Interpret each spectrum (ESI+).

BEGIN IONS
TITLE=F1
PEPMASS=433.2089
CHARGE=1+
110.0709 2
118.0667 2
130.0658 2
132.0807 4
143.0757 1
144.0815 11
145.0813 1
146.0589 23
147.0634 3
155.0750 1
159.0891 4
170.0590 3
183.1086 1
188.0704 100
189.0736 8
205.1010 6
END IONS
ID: Assigned ions: 205.1010 C16H13+, 188.0704 C11H10NO2+, 144.0815 C10H10N+. Likely formula C21H28N4O6 ([M+H]+, ion C21H29N4O6+). Elutes at 68 s.

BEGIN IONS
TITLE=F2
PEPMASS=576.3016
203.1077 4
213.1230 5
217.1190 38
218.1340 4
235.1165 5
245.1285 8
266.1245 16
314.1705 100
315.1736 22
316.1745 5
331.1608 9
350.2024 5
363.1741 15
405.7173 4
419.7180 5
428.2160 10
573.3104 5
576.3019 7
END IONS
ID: Unknown. Elutes at 141 s.

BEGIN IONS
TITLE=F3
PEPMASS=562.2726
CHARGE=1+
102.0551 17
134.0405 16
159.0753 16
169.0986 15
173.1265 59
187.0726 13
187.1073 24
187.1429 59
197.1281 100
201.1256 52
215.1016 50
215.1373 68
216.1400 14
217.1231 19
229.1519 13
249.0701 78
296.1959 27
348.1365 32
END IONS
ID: Fragments: 348.1365 C8H22N5O10+, 296.1959 C15H26N3O3+, 197.1281 C10H17N2O2+. Likely formula C23H39N5O11 ([M+H]+, ion C23H40N5O11+). Elutes at 145 s.

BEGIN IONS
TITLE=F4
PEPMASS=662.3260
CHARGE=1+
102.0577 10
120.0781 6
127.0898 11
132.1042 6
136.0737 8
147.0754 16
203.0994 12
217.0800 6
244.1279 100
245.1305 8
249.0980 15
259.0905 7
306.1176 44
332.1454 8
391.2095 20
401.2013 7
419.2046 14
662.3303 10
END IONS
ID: Fragment formulas: 391.2095 C18H27N6O4+, 306.1176 C12H20NO8+, 249.0980 C11H13N4O3+. Likely formula C29H43N9O9 ([M+H]+, ion C29H44N9O9+). Class: Polypeptides. Elutes at 154 s.
Chance of each structure for C29H43N9O9 [M+H]+: CC(C)CC(NC(=O)CNC(=O)C(Cc1cnc[nH]1)NC(=O)C1CCC(=O)N1)C(=O)N1CCCC1C(=O)NC(CCC(N)=O)C(=O)O (in silico): 0.12 | CCC(C)C(NC(=O)CNC(=O)C(Cc1cnc[nH]1)NC(=O)C1CCC(=O)N1)C(=O)N1CCCC1C(=O)NC(CCC(N)=O)C(=O)O (in silico): 0.09 | something else: 0.79

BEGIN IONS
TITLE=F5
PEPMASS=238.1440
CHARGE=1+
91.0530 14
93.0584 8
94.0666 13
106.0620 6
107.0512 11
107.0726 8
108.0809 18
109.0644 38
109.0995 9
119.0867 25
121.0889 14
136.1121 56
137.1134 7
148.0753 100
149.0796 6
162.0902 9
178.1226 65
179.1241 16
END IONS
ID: Assigned ions: 178.1226 C11H16NO+, 148.0753 C9H10NO+. Likely formula C13H19NO3 ([M+H]+, ion C13H20NO3+). Elutes at 299 s.

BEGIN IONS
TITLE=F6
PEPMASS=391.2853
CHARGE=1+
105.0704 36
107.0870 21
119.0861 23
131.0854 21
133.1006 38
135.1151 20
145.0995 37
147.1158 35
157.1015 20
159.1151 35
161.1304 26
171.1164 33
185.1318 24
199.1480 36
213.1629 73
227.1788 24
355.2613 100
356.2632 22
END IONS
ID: Putatively cholic acid (C24H40O5, [M+H-H2O]+): CC(CCC(=O)O)C1CCC2C3C(O)CC4CC(O)CCC4(C)C3CC(O)C12C. Belongs to Lipids and lipid-like molecules / Steroids and steroid derivatives. Elutes at 315 s.

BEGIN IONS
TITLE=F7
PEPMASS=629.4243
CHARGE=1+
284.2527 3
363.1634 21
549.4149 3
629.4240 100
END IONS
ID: The ion is C32H62NaO10+. Elutes at 556 s.
Chance of each structure for C32H62O10 [M+Na]+: polysorbate 60, CCCCCCCCCCCCCCCCCC(=O)OCCOCC(OCCO)C1OCC(OCCO)C1OCCO: 0.43 | CCCCCCCCC=CCCCCCCCC(O)OCCOCC(OCCO)C1OCC(OCCO)C1OCCO: 0.04 | something else: 0.53

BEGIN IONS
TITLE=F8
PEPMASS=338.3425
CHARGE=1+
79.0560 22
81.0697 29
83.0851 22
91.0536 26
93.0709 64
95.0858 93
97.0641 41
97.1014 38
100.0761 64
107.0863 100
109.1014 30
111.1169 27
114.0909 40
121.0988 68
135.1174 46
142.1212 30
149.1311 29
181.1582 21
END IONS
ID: Assigned ions: 135.1174 C10H15+, 107.0863 C8H11+, 100.0761 C5H10NO+, 95.0858 C7H11+. Likely formula C22H43NO ([M+H]+, ion C22H44NO+). Elutes at 582 s.

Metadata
Instrument: maXis
Time: 0 h
Setting: bioreactor
Treatment: Cholic acid
Study: Bile Acid Bioreactor Samples
Keywords: Bile Acids
Accession: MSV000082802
